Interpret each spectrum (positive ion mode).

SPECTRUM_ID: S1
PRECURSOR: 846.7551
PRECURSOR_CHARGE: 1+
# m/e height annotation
95.086 23 C7H11+
97.101 8 C7H13+
109.101 15 C8H13+
121.102 12 C9H13+
123.117 13 C9H15+
135.117 11 C10H15+
137.133 8 C10H17+
237.222 12 C16H29O+
263.238 13 C18H31O+
547.475 38 C35H63O4+
549.490 100 C35H65O4+
573.490 68 C37H65O4+
575.505 62 C37H67O4+
601.521 30 C39H69O4+
Annotation: [M+NH4]+ of TG 50:3, C53H96O6 (rule-based lipid annotation). Retention 27.3 min.

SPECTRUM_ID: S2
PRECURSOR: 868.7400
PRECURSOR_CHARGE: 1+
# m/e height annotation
95.086 31 C7H11+
107.086 16 C8H11+
109.101 28 C8H13+
121.102 28 C9H13+
135.117 24 C10H15+
149.134 17 C11H17+
261.222 22 C18H29O+
571.474 57 C37H63O4+
572.481 29 C37H64O4+•
573.490 43 C37H65O4+
574.493 30
597.488 43 C39H65O4+
598.493 48
852.716 100
Annotation: Level 3: TG 52:6 | C55H94O6 | [M+NH4]+. Retention 26.3 min.

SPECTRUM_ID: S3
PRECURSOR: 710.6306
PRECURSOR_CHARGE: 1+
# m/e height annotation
95.086 11 C7H11+
99.081 8 C6H11O+
109.101 10 C8H13+
239.238 8 C16H31O+
265.253 13 C18H33O+
311.296 20 C20H39O2+
343.225 8
411.348 75 C25H47O4+
437.364 100 C27H49O4+
439.380 10 C27H51O4+
465.396 17 C29H53O4+
523.474 8 C33H63O4+
549.490 13 C35H65O4+
577.521 63 C37H69O4+
Annotation: [M+NH4]+ of TG 40:1, C43H80O6 (rule-based lipid annotation). Retention 25.4 min.

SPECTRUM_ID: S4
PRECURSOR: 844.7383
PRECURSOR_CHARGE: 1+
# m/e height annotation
95.085 17 C7H11+
97.101 6 C7H13+
109.101 12 C8H13+
121.102 12 C9H13+
123.118 6 C9H15+
135.117 10 C10H15+
149.133 4 C11H17+
219.211 4 C16H27+
237.223 16 C16H29O+
311.261 7
545.453 7
547.474 58 C35H63O4+
573.490 100 C37H65O4+
601.521 8 C39H69O4+
Annotation: Level 3: TG 50:4 | C53H94O6 | [M+NH4]+. Retention 26.7 min.

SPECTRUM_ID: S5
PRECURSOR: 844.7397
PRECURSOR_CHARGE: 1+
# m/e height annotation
243.199 3
261.215 4
521.475 4
545.476 12
547.508 18 C36H67O3+
549.486 83
571.489 32
573.514 27 C37H67NO3+•
575.519 14
599.504 13 C39H67O4+
601.550 8
603.529 7
809.713 17
827.717 100 C53H95O6+ (NH3 lost)
Annotation: Ion formula C53H98NO6+; adduct and structure open. Likely class: Glycerolipids. Retention 27.0 min.

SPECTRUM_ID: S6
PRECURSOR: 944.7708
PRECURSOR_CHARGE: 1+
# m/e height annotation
311.263 4
337.344 7
597.643 11
599.528 100
600.370 3
601.493 4
621.486 2
623.512 43 C37H69NO6+•
625.522 6 C41H69O4+
647.512 28 C39H69NO6+•
649.532 4
909.735 5 C61H97O5+ (H2O + NH3 lost)
927.748 65 C61H99O6+ (NH3 lost)
928.657 2
Annotation: Ion formula C61H102NO6+; adduct and structure open. Likely class: Glycerolipids. Retention 26.5 min.

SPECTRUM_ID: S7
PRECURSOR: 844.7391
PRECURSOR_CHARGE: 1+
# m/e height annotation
95.085 21 C7H11+
109.101 15 C8H13+
121.102 10 C9H13+
123.117 8 C9H15+
135.117 12 C10H15+
137.133 8 C10H17+
149.133 7 C11H17+
263.238 14 C18H31O+
545.458 11 C35H61O4+
547.474 100 C35H63O4+
549.489 25 C35H65O4+
571.473 12 C37H63O4+
573.489 32 C37H65O4+
599.505 46 C39H67O4+
Annotation: Lipid: TG 50:4 (C53H94O6, [M+NH4]+). Retention 26.8 min.

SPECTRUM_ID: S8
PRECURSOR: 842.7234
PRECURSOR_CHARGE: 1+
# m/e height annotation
95.086 53 C7H11+
109.101 37 C8H13+
121.101 39 C9H13+
135.117 35 C10H15+
261.222 23 C18H29O+
263.238 25 C18H31O+
545.457 100 C35H61O4+
546.464 44 C35H62O4+•
547.472 35 C35H63O4+
571.474 51 C37H63O4+
572.475 36
599.505 50 C39H67O4+
600.508 44
826.704 40 C53H94O6+•
Annotation: [M+NH4]+ of TG 50:5, C53H92O6 (rule-based lipid annotation). Retention 26.2 min.

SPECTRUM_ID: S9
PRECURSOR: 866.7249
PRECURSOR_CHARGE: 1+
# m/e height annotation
519.445 6
545.499 35 C39H63N+•
547.469 61
569.494 14 C38H65O3+
571.490 12
573.503 13 C41H65O+
593.475 13
595.493 8 C36H67O6+
599.539 15 C40H71O3+
621.489 13 C41H65O4+
623.547 9
831.704 8
849.723 100 C55H95NO5+•
866.737 18
Annotation: Ion formula C55H96NO6+; adduct and structure open. Likely class: Glycerolipids. Retention 26.2 min.

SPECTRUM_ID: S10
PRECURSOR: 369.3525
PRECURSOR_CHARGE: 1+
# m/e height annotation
95.086 4 C7H11+
109.101 6 C8H13+
135.117 9 C10H15+
147.117 11 C11H15+
149.133 6 C11H17+
161.133 13 C12H17+
175.149 6 C13H19+
189.164 4 C14H21+
215.180 5 C16H23+
233.227 4 C17H29+
243.211 6 C18H27+
257.227 5 C19H29+
259.243 5 C19H31+
369.353 100 C27H45+ (precursor)
Annotation: Ion formula C27H45+; adduct and structure open. Likely class: Steroids and steroid derivatives. Retention 25.8 min.

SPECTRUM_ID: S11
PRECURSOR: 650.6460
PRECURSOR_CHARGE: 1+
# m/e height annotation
95.087 5 C7H11+
160.018 6
184.075 10
264.269 44 C18H34N+
282.280 35 C18H36NO+
283.320 9
284.320 6
300.291 54 C18H38NO2+
310.310 8 C20H40NO+
322.990 6
328.323 12 C20H42NO2+
548.840 6
632.655 11
650.650 100 C42H84NO3+ (precursor)
Annotation: Level 3: Cer 18:1;O2/24:0 | C42H83NO3 | [M+H]+. Retention 25.4 min.

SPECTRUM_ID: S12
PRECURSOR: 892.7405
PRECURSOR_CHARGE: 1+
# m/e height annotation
93.070 17 C7H9+
95.086 24 C7H11+
107.086 15 C8H11+
109.101 15 C8H13+
121.102 25 C9H13+
133.102 13 C10H13+
135.117 21 C10H15+
147.117 11 C11H15+
149.133 12 C11H17+
261.222 25 C18H29O+
263.238 10 C18H31O+
595.475 45 C39H63O4+
597.490 100 C39H65O4+
598.494 15
Annotation: triacylglycerol; TG 54:8; C57H94O6; [M+NH4]+. Sum composition; the individual chains are not resolved. Retention 26.0 min.

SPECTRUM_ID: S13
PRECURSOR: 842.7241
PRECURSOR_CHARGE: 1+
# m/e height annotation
95.086 33 C7H11+
109.101 24 C8H13+
121.102 26 C9H13+
123.117 17 C9H15+
135.117 19 C10H15+
163.149 15 C12H19+
261.222 19 C18H29O+
263.238 16 C18H31O+
337.275 14 C21H37O3+
545.458 78 C35H61O4+
547.474 100 C35H63O4+
571.474 28 C37H63O4+
597.490 52 C39H65O4+
599.505 17 C39H67O4+
Annotation: Lipid: TG 50:5 (C53H92O6, [M+NH4]+). Retention 26.4 min.

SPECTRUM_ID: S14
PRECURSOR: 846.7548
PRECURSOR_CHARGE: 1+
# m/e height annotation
95.086 10 C7H11+
107.086 6 C8H11+
109.101 8 C8H13+
121.102 10 C9H13+
135.117 10 C10H15+
139.064 6
149.133 7 C11H17+
156.960 6
237.223 15 C16H29O+
406.841 8
547.474 64 C35H63O4+
549.484 8
575.505 100 C37H67O4+
814.545 6
Annotation: triacylglycerol; TG 50:3; C53H96O6; [M+NH4]+. Retention 27.2 min.

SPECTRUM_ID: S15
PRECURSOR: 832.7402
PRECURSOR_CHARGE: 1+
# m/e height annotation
95.086 26 C7H11+
109.101 20 C8H13+
121.102 14 C9H13+
123.117 14 C9H15+
135.117 13 C10H15+
263.238 13 C18H31O+
533.458 18 C34H61O4+
535.474 100 C34H63O4+
547.474 30 C35H63O4+
559.474 22 C36H63O4+
561.490 55 C36H65O4+
573.490 50 C37H65O4+
575.505 16 C37H67O4+
587.505 25 C38H67O4+
Annotation: Level 3: TG 49:3 | C52H94O6 | [M+NH4]+. Retention 27.0 min.

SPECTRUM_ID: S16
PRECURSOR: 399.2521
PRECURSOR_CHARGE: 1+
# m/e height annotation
98.984 8 H4O4P+
101.096 13 C6H13O+
111.044 2
125.000 5 C2H6O4P+
143.011 21 C2H8O5P+
199.074 100 C6H16O5P+
243.100 4 C8H20O6P+
296.296 5
299.163 20 C12H28O6P+
353.322 3
381.317 5
Annotation: [M+H]+ of C18H39O7P. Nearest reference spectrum Tri(butoxyethyl)phosphate, CCCCOCCOP(=O)(OCCOCCCC)OCCOCCCC; the fit is partial, so an isomer is as likely. Class: Organic acids and derivatives / Organic phosphoric acids and derivatives. Retention 25.8 min.

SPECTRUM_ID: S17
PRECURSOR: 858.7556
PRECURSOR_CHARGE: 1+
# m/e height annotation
95.086 21 C7H11+
109.101 18 C8H13+
121.101 8 C9H13+
123.117 11 C9H15+
135.117 8 C10H15+
137.133 6 C10H17+
263.238 17 C18H31O+
559.475 5 C36H63O4+
561.490 100 C36H65O4+
562.494 14
573.488 12 C37H65O4+
587.506 10 C38H67O4+
599.505 48 C39H67O4+
600.511 10
Annotation: Lipid: TG 51:4 (C54H96O6, [M+NH4]+). Retention 27.0 min.

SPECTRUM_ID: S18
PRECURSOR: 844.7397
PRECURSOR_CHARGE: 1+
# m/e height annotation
95.086 30 C7H11+
109.101 20 C8H13+
121.101 26 C9H13+
135.117 22 C10H15+
163.149 16 C12H19+
311.259 17 C19H35O3+
313.275 19 C19H37O3+
545.458 21 C35H61O4+
547.474 34 C35H63O4+
549.489 100 C35H65O4+
571.474 48 C37H63O4+
573.489 46 C37H65O4+
575.505 20 C37H67O4+
599.505 19 C39H67O4+
Annotation: [M+NH4]+ of TG 50:4, C53H94O6 (rule-based lipid annotation). Retention 27.0 min.

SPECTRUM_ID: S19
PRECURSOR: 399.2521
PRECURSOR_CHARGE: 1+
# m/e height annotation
98.984 10 H4O4P+
101.096 14 C6H13O+
111.044 2
125.000 6 C2H6O4P+
143.011 20 C2H8O5P+
199.074 100 C6H16O5P+
243.100 5 C8H20O6P+
267.123 2
296.296 5
299.163 23 C12H28O6P+
353.321 3
381.317 4
Annotation: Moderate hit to Tri(butoxyethyl)phosphate, CCCCOCCOP(=O)(OCCOCCCC)OCCOCCCC; C18H39O7P as [M+H]+. The formula is firmer than the structure. (Organic acids and derivatives > Organic phosphoric acids and derivatives). Retention 25.6 min.

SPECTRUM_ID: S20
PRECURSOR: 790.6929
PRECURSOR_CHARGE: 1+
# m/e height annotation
95.086 44 C7H11+
109.101 32 C8H13+
121.102 25 C9H13+
135.117 22 C10H15+
491.411 52 C31H55O4+
493.427 100 C31H57O4+
495.443 65 C31H59O4+
517.427 80 C33H57O4+
519.443 35 C33H59O4+
545.458 50 C35H61O4+
547.474 21 C35H63O4+
573.490 50 C37H65O4+
575.505 61 C37H67O4+
601.521 24 C39H69O4+
Annotation: Lipid: TG 46:3 (C49H88O6, [M+NH4]+). Retention 26.2 min.

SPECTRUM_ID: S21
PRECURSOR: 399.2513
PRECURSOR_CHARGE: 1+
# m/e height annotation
98.984 11 H4O4P+
101.096 13 C6H13O+
125.000 5 C2H6O4P+
143.011 20 C2H8O5P+
199.074 100 C6H16O5P+
243.100 5 C8H20O6P+
296.296 5
299.163 22 C12H28O6P+
353.321 3
381.316 4
Annotation: Formula C18H39O7P, ion [M+H]+. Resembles Tri(butoxyethyl)phosphate (CCCCOCCOP(=O)(OCCOCCCC)OCCOCCCC) but not peak for peak; possibly an isomer. (Organic phosphoric acids and derivatives). Retention 25.4 min.

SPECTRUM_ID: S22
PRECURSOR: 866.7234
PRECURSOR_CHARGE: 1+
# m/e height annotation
93.070 50 C7H9+
95.086 69 C7H11+
107.086 38 C8H11+
109.101 42 C8H13+
119.086 33 C9H11+
121.102 71 C9H13+
123.117 33 C9H15+
133.102 36 C10H13+
135.117 57 C10H15+
161.133 41 C12H17+
569.458 60 C37H61O4+
571.474 100 C37H63O4+
573.489 61 C37H65O4+
595.475 50 C39H63O4+
Annotation: triacylglycerol; TG 52:7; C55H92O6; [M+NH4]+. Retention 26.0 min.

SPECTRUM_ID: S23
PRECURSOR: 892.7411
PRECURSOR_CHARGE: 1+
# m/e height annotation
95.086 22 C7H11+
119.086 18 C9H11+
121.101 17 C9H13+
133.102 16 C10H13+
203.180 24 C15H23+
285.243 24 C17H33O3+
313.275 17 C19H37O3+
315.194 24
317.210 18
547.474 100 C35H63O4+
571.474 54 C37H63O4+
573.490 23 C37H65O4+
595.474 29 C39H63O4+
647.506 24 C43H67O4+
Annotation: Lipid: TG 54:8 (C57H94O6, [M+NH4]+). Retention 26.5 min.

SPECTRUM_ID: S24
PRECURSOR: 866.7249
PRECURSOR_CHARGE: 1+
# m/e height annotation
91.054 37 C7H7+
93.070 38 C7H9+
95.086 69 C7H11+
109.101 46 C8H13+
119.086 40 C9H11+
121.102 58 C9H13+
133.102 37 C10H13+
135.117 36 C10H15+
317.210 77
337.275 45 C21H37O3+
545.458 50 C35H61O4+
547.475 100 C35H63O4+
569.458 47 C37H61O4+
571.474 35 C37H63O4+
Annotation: Level 3: TG 52:7 | C55H92O6 | [M+NH4]+. Retention 26.2 min.

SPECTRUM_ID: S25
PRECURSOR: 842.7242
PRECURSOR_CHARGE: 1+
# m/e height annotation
95.086 47 C7H11+
109.101 37 C8H13+
121.101 37 C9H13+
133.101 23 C10H13+
135.117 30 C10H15+
161.133 23 C12H17+
311.259 24 C19H35O3+
521.458 100 C33H61O4+
545.458 27 C35H61O4+
547.474 45 C35H63O4+
549.489 60 C35H65O4+
569.458 31 C37H61O4+
571.474 36 C37H63O4+
597.489 26 C39H65O4+
Annotation: [M+NH4]+ of TG 50:5, C53H92O6 (rule-based lipid annotation). Retention 26.5 min.

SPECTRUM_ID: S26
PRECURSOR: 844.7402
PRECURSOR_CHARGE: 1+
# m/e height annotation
95.086 30 C7H11+
109.101 26 C8H13+
119.086 15 C9H11+
133.102 15 C10H13+
203.180 25 C15H23+
239.238 15 C16H31O+
285.243 24 C17H33O3+
313.275 35 C19H37O3+
523.474 100 C33H63O4+
545.458 17 C35H61O4+
551.507 18 C35H67O4+
571.474 49 C37H63O4+
577.521 42 C37H69O4+
599.506 18 C39H67O4+
Annotation: triacylglycerol; TG 50:4; C53H94O6; [M+NH4]+. Retention 27.1 min.

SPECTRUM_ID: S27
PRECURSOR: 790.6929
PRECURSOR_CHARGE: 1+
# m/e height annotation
95.086 26 C7H11+
109.102 20 C8H13+
121.102 14 C9H13+
263.238 14 C18H31O+
491.412 30 C31H55O4+
493.428 100 C31H57O4+
494.431 28
519.443 68 C33H59O4+
520.446 20
545.458 16 C35H61O4+
547.475 27 C35H63O4+
573.490 48 C37H65O4+
574.494 17
601.522 21 C39H69O4+
Annotation: triacylglycerol; TG 46:3; C49H88O6; [M+NH4]+. Only the total of carbons and double bonds is known. Retention 26.1 min.

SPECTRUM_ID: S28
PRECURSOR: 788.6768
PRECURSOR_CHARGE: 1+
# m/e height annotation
95.086 24 C7H11+
109.101 15 C8H13+
121.102 14 C9H13+
135.117 19 C10H15+
155.144 13 C10H19O+
184.074 42
263.238 14 C18H31O+
489.396 33 C31H53O4+
491.411 100 C31H55O4+
493.427 42 C31H57O4+
517.427 18 C33H57O4+
571.474 13 C37H63O4+
599.506 45 C39H67O4+
601.521 15 C39H69O4+
Annotation: Level 3: TG 46:4 | C49H86O6 | [M+NH4]+. Retention 25.6 min.

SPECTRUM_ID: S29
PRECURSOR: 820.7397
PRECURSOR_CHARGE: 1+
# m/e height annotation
95.086 25 C7H11+
97.101 9 C7H13+
109.101 18 C8H13+
123.117 12 C9H15+
135.117 8 C10H15+
211.206 13 C14H27O+
239.238 9 C16H31O+
263.238 10 C18H31O+
521.458 40 C33H61O4+
523.474 89 C33H63O4+
547.474 100 C35H63O4+
549.489 37 C35H65O4+
575.505 80 C37H67O4+
577.519 10 C37H69O4+
Annotation: Lipid: TG 48:2 (C51H94O6, [M+NH4]+). Retention 27.2 min.

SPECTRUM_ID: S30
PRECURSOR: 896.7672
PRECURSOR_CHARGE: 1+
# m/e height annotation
93.070 6 C7H9+
95.085 21 C7H11+
109.101 13 C8H13+
121.102 9 C9H13+
123.117 9 C9H15+
133.102 6 C10H13+
135.117 8 C10H15+
147.117 7 C11H15+
263.238 20 C18H31O+
317.210 6
337.275 7 C21H37O3+
599.505 100 C39H67O4+
600.510 23
880.749 15
Annotation: Level 3: TG 54:6 | C57H98O6 | [M+NH4]+. Retention 26.8 min.

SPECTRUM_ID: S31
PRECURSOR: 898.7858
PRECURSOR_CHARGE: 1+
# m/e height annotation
93.070 5 C7H9+
95.086 17 C7H11+
109.102 12 C8H13+
121.102 10 C9H13+
123.117 10 C9H15+
133.101 4 C10H13+
135.117 9 C10H15+
137.133 4 C10H17+
149.133 6 C11H17+
245.227 5 C18H29+
263.238 15 C18H31O+
265.253 10 C18H33O+
599.507 49 C39H67O4+
601.521 100 C39H69O4+
Annotation: Lipid: TG 54:5 (C57H100O6, [M+NH4]+). Retention 27.3 min.

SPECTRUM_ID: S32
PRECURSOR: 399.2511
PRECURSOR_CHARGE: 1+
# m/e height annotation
98.984 16
101.096 20
111.044 3
123.042 2
125.000 8 C2H6O4P+
143.011 28 C2H8O5P+
199.074 100 C6H16O5P+
213.056 2
243.100 4 C8H20O6P+
267.122 3
296.296 8
299.163 17 C12H28O6P+
353.321 4
381.317 6
Annotation: C18H39O7P, [M+H]+: Tri(butoxyethyl)phosphate or an isomer (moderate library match). O=P(OCCOCCCC)(OCCOCCCC)OCCOCCCC. (Organic phosphoric acids and derivatives). Retention 26.0 min.

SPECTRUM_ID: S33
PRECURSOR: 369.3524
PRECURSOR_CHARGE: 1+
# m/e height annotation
95.086 4 C7H11+
109.101 5 C8H13+
135.117 9 C10H15+
147.117 13 C11H15+
149.133 6 C11H17+
161.133 12 C12H17+
175.149 6 C13H19+
189.165 4 C14H21+
203.180 4 C15H23+
215.180 5 C16H23+
243.212 5 C18H27+
257.227 5 C19H29+
259.243 6 C19H31+
369.353 100 C27H45+ (precursor)
Annotation: Ion formula C27H45+; adduct and structure open. Likely class: Steroids and steroid derivatives. Retention 25.4 min.

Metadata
Acquired on: LTQ Velos ETD
Method: LC-MS/MS lipidomics positive mode
Run type: pooled QC
Study: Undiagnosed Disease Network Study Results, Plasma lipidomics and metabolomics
